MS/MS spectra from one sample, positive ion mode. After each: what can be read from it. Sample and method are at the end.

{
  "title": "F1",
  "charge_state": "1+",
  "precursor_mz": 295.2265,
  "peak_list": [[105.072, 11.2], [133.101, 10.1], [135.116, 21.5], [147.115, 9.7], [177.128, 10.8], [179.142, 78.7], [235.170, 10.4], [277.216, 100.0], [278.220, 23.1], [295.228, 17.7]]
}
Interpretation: Level 3: C18H30O3 | [M+H]+ | FA 18:3;O or isomer. Class: fatty acid. Retention time: 5.7 min.
Fragment ions: 295.228: C18H31O3+ precursor | 277.216: C18H29O2+ | 235.170: C15H23O2+ | 179.142: C12H19O+ | 177.128: C12H17O+ | 135.116: C10H15+ | 133.101: C10H13+

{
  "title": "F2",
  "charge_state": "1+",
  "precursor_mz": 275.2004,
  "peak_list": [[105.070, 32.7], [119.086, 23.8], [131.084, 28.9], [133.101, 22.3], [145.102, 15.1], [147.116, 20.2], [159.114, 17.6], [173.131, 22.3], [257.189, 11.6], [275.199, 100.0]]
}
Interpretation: Ion formula C18H27O2+; adduct and structure open. Retention time: 4.3 min.
Fragment ions: 275.199: C18H27O2+ precursor | 257.189: C18H25O+ | 147.116: C11H15+ | 145.102: C11H13+ | 133.101: C10H13+ | 119.086: C9H11+ | 105.070: C8H9+

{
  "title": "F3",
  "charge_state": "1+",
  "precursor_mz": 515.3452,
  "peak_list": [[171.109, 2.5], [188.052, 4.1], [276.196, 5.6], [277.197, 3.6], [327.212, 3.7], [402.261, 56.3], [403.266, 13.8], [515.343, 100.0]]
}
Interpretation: Ion formula C28H48N2NaO5+; adduct and structure open. Likely class: Carboxylic acids and derivatives. Another ion of the same compound would help confirm this. Retention time: 6.4 min.
Fragment ions: 515.343: C28H48N2NaO5+ precursor | 327.212: C16H32NaO5+ | 277.197: C21H25+ | 276.196: C17H26NO2+ | 188.052: C5H11NNaO5+ | 171.109: C6H16N2NaO2+

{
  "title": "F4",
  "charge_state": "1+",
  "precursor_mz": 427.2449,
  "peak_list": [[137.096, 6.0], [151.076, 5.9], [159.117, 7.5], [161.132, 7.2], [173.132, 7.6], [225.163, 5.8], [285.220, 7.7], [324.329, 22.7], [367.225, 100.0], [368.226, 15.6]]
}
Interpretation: C24H36NaO5+; most likely C24H36O5 as [M+Na]+. No structure assigned. Retention time: 6.5 min.
Fragment ions: 367.225: C22H32NaO3+ | 173.132: C13H17+ | 161.132: C12H17+ | 159.117: C12H15+ | 151.076: C9H11O2+ | 137.096: C9H13O+

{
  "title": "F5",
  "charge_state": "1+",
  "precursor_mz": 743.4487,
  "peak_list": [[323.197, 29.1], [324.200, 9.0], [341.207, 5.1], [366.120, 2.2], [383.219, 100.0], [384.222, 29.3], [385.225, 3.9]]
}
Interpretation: Ion formula C44H64NaO8+; adduct and structure open. Retention time: 7.0 min.
Fragment ions: 383.219: C22H32NaO4+ | 341.207: C20H30NaO3+ | 323.197: C20H28NaO2+

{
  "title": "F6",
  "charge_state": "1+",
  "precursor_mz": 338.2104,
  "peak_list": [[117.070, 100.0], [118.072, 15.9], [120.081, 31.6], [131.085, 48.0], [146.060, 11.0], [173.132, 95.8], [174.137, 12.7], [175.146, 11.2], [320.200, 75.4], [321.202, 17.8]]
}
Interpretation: C22H28NO2+; most likely C22H27NO2 as [M+H]+. No structure assigned. Likely class: Benzene and substituted derivatives. Retention time: 4.2 min.
Fragment ions: 320.200: C22H26NO+ | 173.132: C13H17+ | 146.060: C9H8NO+ | 131.085: C10H11+ | 120.081: C8H10N+ | 117.070: C9H9+

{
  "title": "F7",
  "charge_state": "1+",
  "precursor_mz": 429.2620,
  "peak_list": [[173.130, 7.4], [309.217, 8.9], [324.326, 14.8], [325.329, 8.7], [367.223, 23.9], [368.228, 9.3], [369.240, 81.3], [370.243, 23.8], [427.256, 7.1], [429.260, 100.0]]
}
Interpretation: C24H38NaO5+; most likely C24H38O5 as [M+Na]+. No structure assigned. Retention time: 6.5 min.
Fragment ions: 369.240: C22H34NaO3+ | 367.223: C22H32NaO3+ | 309.217: C20H30NaO+

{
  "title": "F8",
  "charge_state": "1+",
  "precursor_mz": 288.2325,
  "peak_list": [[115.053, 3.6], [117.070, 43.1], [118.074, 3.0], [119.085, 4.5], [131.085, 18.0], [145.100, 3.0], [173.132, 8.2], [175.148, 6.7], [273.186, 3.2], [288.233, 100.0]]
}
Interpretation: Ion formula C19H30NO+; adduct and structure open. Retention time: 4.4 min.
Fragment ions: 288.233: C19H30NO+ precursor | 175.148: C13H19+ | 173.132: C13H17+ | 145.100: C11H13+ | 131.085: C10H11+ | 119.085: C9H11+ | 117.070: C9H9+ | 115.053: C9H7+

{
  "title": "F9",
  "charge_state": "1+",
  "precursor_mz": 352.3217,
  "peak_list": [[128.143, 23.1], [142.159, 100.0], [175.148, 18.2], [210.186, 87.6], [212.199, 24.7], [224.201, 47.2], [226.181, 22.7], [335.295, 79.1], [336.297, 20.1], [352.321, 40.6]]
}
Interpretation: C22H42NO2+; most likely C22H41NO2 as [M+H]+. No structure assigned. Retention time: 7.4 min.
Fragment ions: 352.321: C22H42NO2+ precursor | 335.295: C22H39O2+ | 226.181: C13H24NO2+ | 224.201: C14H26NO+ | 210.186: C13H24NO+ | 175.148: C13H19+ | 142.159: C9H20N+ | 128.143: C8H18N+

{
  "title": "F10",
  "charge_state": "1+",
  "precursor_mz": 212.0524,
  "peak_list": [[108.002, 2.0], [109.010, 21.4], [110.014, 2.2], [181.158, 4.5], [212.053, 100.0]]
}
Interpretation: Ion formula C13H10NS+; adduct and structure open. Likely class: Benzothiazoles. Retention time: 4.9 min.
Fragment ions: 212.053: C13H10NS+ precursor | 109.010: C6H5S+

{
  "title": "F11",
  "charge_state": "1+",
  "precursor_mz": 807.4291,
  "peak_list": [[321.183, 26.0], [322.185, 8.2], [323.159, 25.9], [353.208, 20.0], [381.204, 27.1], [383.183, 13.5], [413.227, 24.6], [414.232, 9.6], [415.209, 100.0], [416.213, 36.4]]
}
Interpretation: Ion formula C44H64NaO12+; adduct and structure open. Retention time: 4.5 min.
Fragment ions: 353.208: C21H30NaO3+ | 323.159: C19H24NaO3+

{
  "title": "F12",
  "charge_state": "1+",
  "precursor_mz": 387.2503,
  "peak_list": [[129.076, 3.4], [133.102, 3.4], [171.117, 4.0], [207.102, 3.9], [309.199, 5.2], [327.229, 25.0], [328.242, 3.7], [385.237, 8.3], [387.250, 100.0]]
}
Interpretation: C22H36NaO4+; most likely C22H36O4 as [M+Na]+. No structure assigned. Likely class: Prenol lipids. Retention time: 5.1 min.
Fragment ions: 387.250: C22H36NaO4+ precursor | 328.242: C22H32O2+• | 327.229: C20H32NaO2+ | 207.102: C12H15O3+ | 171.117: C13H15+ | 133.102: C10H13+
Possible structures for C22H36O4 [M+Na]+ (probability): CC(=O)OCC1=CCCC2C1(C)CCC(C)C2(C)CCC(C)CC(=O)O, p=0.27 | CC(=O)OC1CC(C)(C(O)CO)CC2CCC34CC3(C)CCCC4C21C, p=0.07 | C=CC(=C)CCC1C(C)(O)CC(OC(C)=O)C2C(C)(CO)CCCC12C, p=0.04 | CC(=O)OC1CC(C)(C(O)CO)CC2CCC3C(=CCCC3(C)C)C21C, p=0.04 | not listed, p=0.58

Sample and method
Sample origin: Cyanobacteria
Mass spectrometer: maXis
Study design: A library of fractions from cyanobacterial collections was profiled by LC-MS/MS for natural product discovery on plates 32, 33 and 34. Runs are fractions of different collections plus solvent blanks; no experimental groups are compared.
Dataset: Cyanobacteria Plate 32 33 34
